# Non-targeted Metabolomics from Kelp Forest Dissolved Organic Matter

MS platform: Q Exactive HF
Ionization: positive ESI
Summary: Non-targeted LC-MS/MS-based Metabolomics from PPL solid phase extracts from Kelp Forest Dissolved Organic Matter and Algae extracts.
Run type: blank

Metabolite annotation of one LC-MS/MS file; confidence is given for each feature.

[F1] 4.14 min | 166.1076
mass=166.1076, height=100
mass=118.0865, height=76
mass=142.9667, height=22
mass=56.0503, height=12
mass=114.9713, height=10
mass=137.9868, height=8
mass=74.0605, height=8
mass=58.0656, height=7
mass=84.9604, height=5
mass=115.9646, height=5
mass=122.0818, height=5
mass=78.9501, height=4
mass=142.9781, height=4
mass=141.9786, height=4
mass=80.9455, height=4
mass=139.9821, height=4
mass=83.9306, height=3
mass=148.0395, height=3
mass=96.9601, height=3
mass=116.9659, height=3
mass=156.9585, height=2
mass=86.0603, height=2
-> The ion is C6H16NO4+.
Fragment ions: 56.0503 = C3H6N+; 58.0656 = C3H8N+; 74.0605 = C3H8NO+; 118.0865 = C5H12NO2+; 122.0818 = C4H12NO3+; 166.1076 = C6H16NO4+ precursor
Possible structures for C6H15NO4 [M+H]+ (probability): 2-hydroxy-N,N-bis(2-hydroxyethyl)ethanamine oxide, [O-][N+](CCO)(CCO)CCO, p=0.45; none of these, p=0.55

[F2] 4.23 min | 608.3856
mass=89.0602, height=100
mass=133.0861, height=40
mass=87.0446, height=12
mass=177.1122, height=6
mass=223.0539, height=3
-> HO-PEG13-OH, OCCOCCOCCOCCOCCOCCOCCOCCOCCOCCOCCOCCOCCO; C26H54O14, [M+NH4]+. No standard was run. Likely class: Organooxygen compounds.
Fragment ions: 87.0446 = C4H7O2+; 89.0602 = C4H9O2+ (*CCOCCO); 133.0861 = C6H13O3+ (*CCOCCOCCO); 177.1122 = C8H17O4+ (*CCOCCOCCOCCO)
Possible structures for C26H54O14 [M+NH4]+ (probability): HO-PEG13-OH, OCCOCCOCCOCCOCCOCCOCCOCCOCCOCCOCCOCCOCCO, p=0.97; none of these, p=0.03

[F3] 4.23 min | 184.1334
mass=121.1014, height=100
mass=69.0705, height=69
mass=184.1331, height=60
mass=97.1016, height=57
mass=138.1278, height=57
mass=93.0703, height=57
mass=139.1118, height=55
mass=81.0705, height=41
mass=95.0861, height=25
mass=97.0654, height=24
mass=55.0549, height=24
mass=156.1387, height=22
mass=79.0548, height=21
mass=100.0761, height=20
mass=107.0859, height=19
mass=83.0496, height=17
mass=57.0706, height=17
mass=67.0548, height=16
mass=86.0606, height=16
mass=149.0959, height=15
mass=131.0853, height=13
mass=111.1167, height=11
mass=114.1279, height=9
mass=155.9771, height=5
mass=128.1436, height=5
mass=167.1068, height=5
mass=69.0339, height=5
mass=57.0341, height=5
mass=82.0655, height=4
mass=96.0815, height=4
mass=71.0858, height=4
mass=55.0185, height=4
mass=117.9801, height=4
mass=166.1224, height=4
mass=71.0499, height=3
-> The ion is C10H18NO2+.
Fragment ions: 55.0185 = C3H3O+; 55.0549 = C4H7+; 57.0341 = C3H5O+; 57.0706 = C4H9+; 67.0548 = C5H7+; 69.0339 = C4H5O+; 69.0705 = C5H9+; 71.0858 = C5H11+; 79.0548 = C6H7+; 81.0705 = C6H9+; 82.0655 = C5H8N+; 83.0496 = C5H7O+; 86.0606 = C4H8NO+; 93.0703 = C7H9+; 95.0861 = C7H11+; 96.0815 = C6H10N+; 97.0654 = C6H9O+; 97.1016 = C7H13+; 100.0761 = C5H10NO+; 107.0859 = C8H11+; 111.1167 = C8H15+; 114.1279 = C7H16N+; 121.1014 = C9H13+; 128.1436 = C8H18N+; 131.0853 = C10H11+; 138.1278 = C9H16N+; 139.1118 = C9H15O+; 149.0959 = C10H13O+; 156.1387 = C9H18NO+; 167.1068 = C10H15O2+; 184.1331 = C10H18NO2+ precursor
Possible structures (probability): azacycloundecane-2,11-dione, O=C1CCCCCCCCC(=O)N1 as [M+H]+, p=0.05; 10-amino-10-oxodecanoic acid, NC(=O)CCCCCCCCC(=O)O as [M+H-H2O]+, p=0.05; none of these, p=0.90

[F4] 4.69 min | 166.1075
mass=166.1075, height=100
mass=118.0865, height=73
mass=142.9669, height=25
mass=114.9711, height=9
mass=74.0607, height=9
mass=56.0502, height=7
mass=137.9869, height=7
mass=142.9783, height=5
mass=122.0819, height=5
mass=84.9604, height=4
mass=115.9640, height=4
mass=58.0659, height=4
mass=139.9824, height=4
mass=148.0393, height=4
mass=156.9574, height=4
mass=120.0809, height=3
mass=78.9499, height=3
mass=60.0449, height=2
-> The ion is C6H16NO4+.
Fragment ions: 56.0502 = C3H6N+; 58.0659 = C3H8N+; 74.0607 = C3H8NO+; 118.0865 = C5H12NO2+; 122.0819 = C4H12NO3+; 166.1075 = C6H16NO4+ precursor
Possible structures for C6H15NO4 [M+H]+ (probability): 2-hydroxy-N,N-bis(2-hydroxyethyl)ethanamine oxide, [O-][N+](CCO)(CCO)CCO, p=0.45; none of these, p=0.55

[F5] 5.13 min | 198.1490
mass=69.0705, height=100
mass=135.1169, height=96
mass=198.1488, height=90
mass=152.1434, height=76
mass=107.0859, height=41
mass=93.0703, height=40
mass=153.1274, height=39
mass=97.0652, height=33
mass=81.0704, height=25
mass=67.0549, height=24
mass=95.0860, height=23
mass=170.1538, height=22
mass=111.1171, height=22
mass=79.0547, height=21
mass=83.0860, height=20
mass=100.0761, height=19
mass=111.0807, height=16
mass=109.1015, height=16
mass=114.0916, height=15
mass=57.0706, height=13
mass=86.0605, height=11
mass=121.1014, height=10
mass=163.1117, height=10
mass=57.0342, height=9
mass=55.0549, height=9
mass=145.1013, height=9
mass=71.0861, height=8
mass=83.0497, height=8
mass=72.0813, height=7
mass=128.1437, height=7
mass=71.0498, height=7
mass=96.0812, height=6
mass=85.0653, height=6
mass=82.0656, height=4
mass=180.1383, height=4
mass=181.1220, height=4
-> The ion is C11H20NO2+.
Fragment ions: 55.0549 = C4H7+; 57.0342 = C3H5O+; 57.0706 = C4H9+; 67.0549 = C5H7+; 69.0705 = C5H9+; 71.0498 = C4H7O+; 71.0861 = C5H11+; 72.0813 = C4H10N+; 79.0547 = C6H7+; 81.0704 = C6H9+; 82.0656 = C5H8N+; 83.0497 = C5H7O+; 83.0860 = C6H11+; 85.0653 = C5H9O+; 86.0605 = C4H8NO+; 93.0703 = C7H9+; 95.0860 = C7H11+; 96.0812 = C6H10N+; 97.0652 = C6H9O+; 100.0761 = C5H10NO+; 107.0859 = C8H11+; 109.1015 = C8H13+; 111.0807 = C7H11O+; 111.1171 = C8H15+; 114.0916 = C6H12NO+; 121.1014 = C9H13+; 128.1437 = C8H18N+; 135.1169 = C10H15+; 145.1013 = C11H13+; 152.1434 = C10H18N+; 153.1274 = C10H17O+; 163.1117 = C11H15O+; 170.1538 = C10H20NO+; 180.1383 = C11H18NO+; 181.1220 = C11H17O2+; 198.1488 = C11H20NO2+ precursor

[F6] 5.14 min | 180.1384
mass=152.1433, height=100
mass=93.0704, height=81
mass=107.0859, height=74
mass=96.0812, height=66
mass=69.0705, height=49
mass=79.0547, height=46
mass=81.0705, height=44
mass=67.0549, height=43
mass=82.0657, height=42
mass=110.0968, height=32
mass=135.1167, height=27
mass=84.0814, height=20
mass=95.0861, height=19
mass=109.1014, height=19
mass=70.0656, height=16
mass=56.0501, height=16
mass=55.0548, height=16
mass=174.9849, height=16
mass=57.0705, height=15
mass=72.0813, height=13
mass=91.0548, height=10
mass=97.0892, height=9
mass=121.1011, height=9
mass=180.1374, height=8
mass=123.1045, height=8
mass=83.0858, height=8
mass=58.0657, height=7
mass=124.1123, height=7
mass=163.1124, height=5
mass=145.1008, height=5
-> The ion is C11H18NO+. May be an in-source fragment.
Fragment ions: 55.0548 = C4H7+; 56.0501 = C3H6N+; 57.0705 = C4H9+; 58.0657 = C3H8N+; 67.0549 = C5H7+; 69.0705 = C5H9+; 70.0656 = C4H8N+; 72.0813 = C4H10N+; 79.0547 = C6H7+; 81.0705 = C6H9+; 82.0657 = C5H8N+; 83.0858 = C6H11+; 84.0814 = C5H10N+; 91.0548 = C7H7+; 93.0704 = C7H9+; 95.0861 = C7H11+; 96.0812 = C6H10N+; 107.0859 = C8H11+; 109.1014 = C8H13+; 110.0968 = C7H12N+; 121.1011 = C9H13+; 124.1123 = C8H14N+; 135.1167 = C10H15+; 145.1008 = C11H13+; 152.1433 = C10H18N+; 163.1124 = C11H15O+; 180.1374 = C11H18NO+ precursor

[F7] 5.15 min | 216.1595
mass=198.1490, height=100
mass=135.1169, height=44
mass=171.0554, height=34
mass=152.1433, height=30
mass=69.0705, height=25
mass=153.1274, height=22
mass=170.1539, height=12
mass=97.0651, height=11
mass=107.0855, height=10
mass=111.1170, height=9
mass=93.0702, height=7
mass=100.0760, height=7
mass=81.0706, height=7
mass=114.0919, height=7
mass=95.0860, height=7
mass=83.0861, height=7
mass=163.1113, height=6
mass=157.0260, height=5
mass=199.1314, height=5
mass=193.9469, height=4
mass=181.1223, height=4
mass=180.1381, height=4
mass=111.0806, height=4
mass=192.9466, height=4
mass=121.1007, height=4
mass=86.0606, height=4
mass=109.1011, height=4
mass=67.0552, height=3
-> C11H22NO3+; most likely C11H21NO3 as [M+H]+. No structure assigned.
Fragment ions: 69.0705 = C5H9+; 81.0706 = C6H9+; 83.0861 = C6H11+; 93.0702 = C7H9+; 95.0860 = C7H11+; 97.0651 = C6H9O+; 100.0760 = C5H10NO+; 107.0855 = C8H11+; 111.0806 = C7H11O+; 111.1170 = C8H15+; 114.0919 = C6H12NO+; 135.1169 = C10H15+; 152.1433 = C10H18N+; 153.1274 = C10H17O+; 163.1113 = C11H15O+; 170.1539 = C10H20NO+; 180.1381 = C11H18NO+; 181.1223 = C11H17O2+; 198.1490 = C11H20NO2+
Possible structures for C11H21NO3 [M+H]+ (probability): 11-amino-11-oxoundecanoic acid, NC(=O)CCCCCCCCCC(=O)O (in silico), p=0.19; 11-amino-2-oxoundecanoic acid, NCCCCCCCCCC(=O)C(=O)O, p=0.03; none of these, p=0.78

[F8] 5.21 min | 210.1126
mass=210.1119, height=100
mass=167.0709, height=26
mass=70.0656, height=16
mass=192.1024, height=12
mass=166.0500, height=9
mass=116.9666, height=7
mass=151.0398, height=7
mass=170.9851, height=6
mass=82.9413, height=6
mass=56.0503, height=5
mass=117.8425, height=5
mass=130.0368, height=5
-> The ion is C11H16NO3+.
Fragment ions: 56.0503 = C3H6N+; 70.0656 = C4H8N+; 151.0398 = C8H7O3+; 166.0500 = C8H8NO3+; 167.0709 = C9H11O3+; 192.1024 = C11H14NO2+; 210.1119 = C11H16NO3+ precursor

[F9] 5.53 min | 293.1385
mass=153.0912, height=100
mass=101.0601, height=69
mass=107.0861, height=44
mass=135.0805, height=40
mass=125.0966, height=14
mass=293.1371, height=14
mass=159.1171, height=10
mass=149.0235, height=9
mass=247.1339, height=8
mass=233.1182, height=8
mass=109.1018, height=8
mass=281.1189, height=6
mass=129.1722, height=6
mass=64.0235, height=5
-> C16H21O5+; most likely C16H20O5 as [M+H]+. No structure assigned.
Fragment ions: 101.0601 = C5H9O2+; 107.0861 = C8H11+; 109.1018 = C8H13+; 125.0966 = C8H13O+; 135.0805 = C9H11O+; 149.0235 = C8H5O3+; 153.0912 = C9H13O2+; 159.1171 = C12H15+; 233.1182 = C14H17O3+; 247.1339 = C15H19O3+; 293.1371 = C16H21O5+ precursor

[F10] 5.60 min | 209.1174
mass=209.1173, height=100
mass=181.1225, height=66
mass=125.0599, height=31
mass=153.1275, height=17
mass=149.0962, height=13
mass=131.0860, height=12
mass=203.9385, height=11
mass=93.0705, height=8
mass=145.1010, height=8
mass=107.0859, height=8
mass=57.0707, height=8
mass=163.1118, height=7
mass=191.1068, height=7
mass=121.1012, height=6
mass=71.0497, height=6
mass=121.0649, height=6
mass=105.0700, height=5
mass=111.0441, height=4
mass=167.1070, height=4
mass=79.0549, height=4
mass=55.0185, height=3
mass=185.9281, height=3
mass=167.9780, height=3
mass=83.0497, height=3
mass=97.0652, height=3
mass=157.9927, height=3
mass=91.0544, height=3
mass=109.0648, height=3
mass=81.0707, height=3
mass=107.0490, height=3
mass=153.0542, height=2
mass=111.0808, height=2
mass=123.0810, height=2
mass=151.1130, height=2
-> The ion is C12H17O3+.
Fragment ions: 55.0185 = C3H3O+; 57.0707 = C4H9+; 71.0497 = C4H7O+; 79.0549 = C6H7+; 81.0707 = C6H9+; 83.0497 = C5H7O+; 91.0544 = C7H7+; 93.0705 = C7H9+; 97.0652 = C6H9O+; 105.0700 = C8H9+; 107.0490 = C7H7O+; 107.0859 = C8H11+; 109.0648 = C7H9O+; 111.0441 = C6H7O2+; 121.0649 = C8H9O+; 121.1012 = C9H13+; 125.0599 = C7H9O2+; 131.0860 = C10H11+; 145.1010 = C11H13+; 149.0962 = C10H13O+; 153.1275 = C10H17O+; 163.1118 = C11H15O+; 167.1070 = C10H15O2+; 181.1225 = C11H17O2+; 191.1068 = C12H15O2+; 209.1173 = C12H17O3+ precursor

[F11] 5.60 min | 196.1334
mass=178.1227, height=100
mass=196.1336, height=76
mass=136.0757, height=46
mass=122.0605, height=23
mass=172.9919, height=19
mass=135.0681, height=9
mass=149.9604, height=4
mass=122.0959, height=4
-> The ion is C11H18NO2+.
Fragment ions: 122.0605 = C7H8NO+; 136.0757 = C8H10NO+; 178.1227 = C11H16NO+; 196.1336 = C11H18NO2+ precursor

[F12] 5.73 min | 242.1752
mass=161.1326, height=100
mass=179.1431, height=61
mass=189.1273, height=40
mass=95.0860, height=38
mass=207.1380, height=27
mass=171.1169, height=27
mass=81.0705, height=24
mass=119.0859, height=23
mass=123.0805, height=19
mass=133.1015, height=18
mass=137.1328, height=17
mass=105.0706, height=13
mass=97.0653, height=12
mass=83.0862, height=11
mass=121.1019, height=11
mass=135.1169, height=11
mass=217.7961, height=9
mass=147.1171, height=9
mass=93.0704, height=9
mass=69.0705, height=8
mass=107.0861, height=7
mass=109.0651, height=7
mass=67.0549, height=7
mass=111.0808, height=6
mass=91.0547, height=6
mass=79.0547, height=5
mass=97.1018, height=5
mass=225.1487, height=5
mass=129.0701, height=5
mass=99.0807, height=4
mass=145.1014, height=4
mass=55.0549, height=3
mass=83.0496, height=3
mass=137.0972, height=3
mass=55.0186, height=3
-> The ion is C13H24NO3+.
Fragment ions: 67.0549 = C5H7+; 69.0705 = C5H9+; 79.0547 = C6H7+; 81.0705 = C6H9+; 83.0862 = C6H11+; 91.0547 = C7H7+; 93.0704 = C7H9+; 95.0860 = C7H11+; 97.0653 = C6H9O+; 97.1018 = C7H13+; 99.0807 = C6H11O+; 105.0706 = C8H9+; 107.0861 = C8H11+; 109.0651 = C7H9O+; 111.0808 = C7H11O+; 119.0859 = C9H11+; 121.1019 = C9H13+; 123.0805 = C8H11O+; 129.0701 = C10H9+; 133.1015 = C10H13+; 135.1169 = C10H15+; 137.1328 = C10H17+; 147.1171 = C11H15+; 161.1326 = C12H17+; 171.1169 = C13H15+; 179.1431 = C12H19O+; 189.1273 = C13H17O+; 207.1380 = C13H19O2+; 225.1487 = C13H21O3+

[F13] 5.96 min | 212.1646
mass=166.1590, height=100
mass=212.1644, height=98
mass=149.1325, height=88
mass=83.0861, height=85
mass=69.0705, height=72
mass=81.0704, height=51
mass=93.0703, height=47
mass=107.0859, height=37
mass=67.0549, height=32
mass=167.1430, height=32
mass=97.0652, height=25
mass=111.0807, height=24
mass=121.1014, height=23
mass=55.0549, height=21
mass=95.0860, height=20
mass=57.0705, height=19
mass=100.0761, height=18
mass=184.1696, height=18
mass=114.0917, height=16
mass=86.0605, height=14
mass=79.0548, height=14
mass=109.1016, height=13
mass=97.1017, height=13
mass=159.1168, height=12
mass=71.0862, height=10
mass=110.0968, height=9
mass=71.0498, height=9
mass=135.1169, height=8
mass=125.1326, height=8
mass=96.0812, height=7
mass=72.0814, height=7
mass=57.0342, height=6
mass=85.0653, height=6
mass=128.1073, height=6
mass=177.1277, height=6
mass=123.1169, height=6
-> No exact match. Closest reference: Dodecanedioic acid, O=C(O)CCCCCCCCCCC(=O)O ([M+H-H2O]+ 213.1485), shifted by -0.9840 (+HN -O). Ion formula C12H22NO2+. Probably O replaced by NH (such as acid to amide); the site is not known. The formula is firmer than the structure.
Fragment ions: 55.0549 = C4H7+; 57.0342 = C3H5O+; 57.0705 = C4H9+; 67.0549 = C5H7+; 69.0705 = C5H9+; 71.0498 = C4H7O+; 71.0862 = C5H11+; 79.0548 = C6H7+; 81.0704 = C6H9+; 83.0861 = C6H11+; 85.0653 = C5H9O+; 93.0703 = C7H9+; 95.0860 = C7H11+; 96.0812 = C6H10N+; 97.0652 = C6H9O+; 97.1017 = C7H13+; 107.0859 = C8H11+; 109.1016 = C8H13+; 110.0968 = C7H12N+; 111.0807 = C7H11O+; 114.0917 = C6H12NO+; 121.1014 = C9H13+; 123.1169 = C9H15+; 125.1326 = C9H17+; 135.1169 = C10H15+; 149.1325 = C11H17+; 159.1168 = C12H15+; 166.1590 = C11H20N+; 167.1430 = C11H19O+; 212.1644 = C12H22NO2+ precursor

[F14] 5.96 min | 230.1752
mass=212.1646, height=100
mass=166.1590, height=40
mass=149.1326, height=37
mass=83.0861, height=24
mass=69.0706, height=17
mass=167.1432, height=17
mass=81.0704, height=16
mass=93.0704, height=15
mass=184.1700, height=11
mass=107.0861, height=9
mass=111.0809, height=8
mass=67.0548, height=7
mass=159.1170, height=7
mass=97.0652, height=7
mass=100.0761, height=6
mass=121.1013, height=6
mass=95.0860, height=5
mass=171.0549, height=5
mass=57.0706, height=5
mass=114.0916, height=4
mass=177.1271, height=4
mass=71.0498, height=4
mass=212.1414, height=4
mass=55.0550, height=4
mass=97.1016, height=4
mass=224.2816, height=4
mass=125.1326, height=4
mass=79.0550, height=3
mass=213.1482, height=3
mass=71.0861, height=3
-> Level 3: related to the [M+H]+ ion of Dodecanedioic acid, O=C(O)CCCCCCCCCCC(=O)O, with +HN -O (-0.9840 Da). Ion C12H24NO3+, neutral C12H23NO3. Treat the relationship as a lead only.
Fragment ions: 55.0550 = C4H7+; 57.0706 = C4H9+; 67.0548 = C5H7+; 69.0706 = C5H9+; 71.0498 = C4H7O+; 71.0861 = C5H11+; 79.0550 = C6H7+; 81.0704 = C6H9+; 83.0861 = C6H11+; 93.0704 = C7H9+; 95.0860 = C7H11+; 97.0652 = C6H9O+; 97.1016 = C7H13+; 100.0761 = C5H10NO+; 107.0861 = C8H11+; 111.0809 = C7H11O+; 114.0916 = C6H12NO+; 121.1013 = C9H13+; 125.1326 = C9H17+; 149.1326 = C11H17+; 159.1170 = C12H15+; 166.1590 = C11H20N+; 167.1432 = C11H19O+; 177.1271 = C12H17O+; 184.1700 = C11H22NO+; 212.1646 = C12H22NO2+; 213.1482 = C12H21O3+

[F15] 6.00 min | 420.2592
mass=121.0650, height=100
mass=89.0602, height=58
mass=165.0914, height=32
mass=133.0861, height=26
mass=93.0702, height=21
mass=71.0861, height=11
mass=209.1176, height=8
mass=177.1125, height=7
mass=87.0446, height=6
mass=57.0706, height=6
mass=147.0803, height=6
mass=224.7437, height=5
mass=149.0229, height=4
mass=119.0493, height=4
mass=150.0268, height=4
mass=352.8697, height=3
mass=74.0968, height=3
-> The ion is C20H38NO8+.
Fragment ions: 57.0706 = C4H9+; 71.0861 = C5H11+; 87.0446 = C4H7O2+; 89.0602 = C4H9O2+; 93.0702 = C7H9+; 121.0650 = C8H9O+; 133.0861 = C6H13O3+; 147.0803 = C10H11O+; 149.0229 = C8H5O3+; 165.0914 = C10H13O2+; 177.1125 = C8H17O4+; 209.1176 = C12H17O3+

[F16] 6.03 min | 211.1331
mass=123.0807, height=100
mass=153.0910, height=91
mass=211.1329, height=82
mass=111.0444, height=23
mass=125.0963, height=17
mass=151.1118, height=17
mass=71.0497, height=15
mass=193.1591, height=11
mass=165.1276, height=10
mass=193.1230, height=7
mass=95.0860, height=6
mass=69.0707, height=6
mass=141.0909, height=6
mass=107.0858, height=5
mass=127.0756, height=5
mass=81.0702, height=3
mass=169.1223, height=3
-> The ion is C12H19O3+.
Fragment ions: 69.0707 = C5H9+; 71.0497 = C4H7O+; 95.0860 = C7H11+; 107.0858 = C8H11+; 111.0444 = C6H7O2+; 123.0807 = C8H11O+; 125.0963 = C8H13O+; 127.0756 = C7H11O2+; 141.0909 = C8H13O2+; 151.1118 = C10H15O+; 153.0910 = C9H13O2+; 165.1276 = C11H17O+; 193.1230 = C12H17O2+; 211.1329 = C12H19O3+ precursor

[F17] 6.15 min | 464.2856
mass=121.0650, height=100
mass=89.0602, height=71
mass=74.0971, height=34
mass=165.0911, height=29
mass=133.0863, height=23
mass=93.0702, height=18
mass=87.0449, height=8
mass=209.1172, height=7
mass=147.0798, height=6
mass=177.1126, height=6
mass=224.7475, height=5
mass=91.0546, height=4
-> The ion is C22H42NO9+. Likely class: Phenol ethers.
Fragment ions: 87.0449 = C4H7O2+; 89.0602 = C4H9O2+; 91.0546 = C7H7+; 93.0702 = C7H9+; 121.0650 = C8H9O+; 133.0863 = C6H13O3+; 165.0911 = C10H13O2+; 177.1126 = C8H17O4+; 209.1172 = C12H17O3+

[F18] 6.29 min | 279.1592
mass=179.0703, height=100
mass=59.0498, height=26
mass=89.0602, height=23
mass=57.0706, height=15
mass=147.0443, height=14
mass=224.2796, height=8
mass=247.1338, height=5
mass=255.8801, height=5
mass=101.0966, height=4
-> The ion is C16H23O4+.
Fragment ions: 57.0706 = C4H9+; 59.0498 = C3H7O+; 101.0966 = C6H13O+; 147.0443 = C9H7O2+; 179.0703 = C10H11O3+; 247.1338 = C15H19O3+
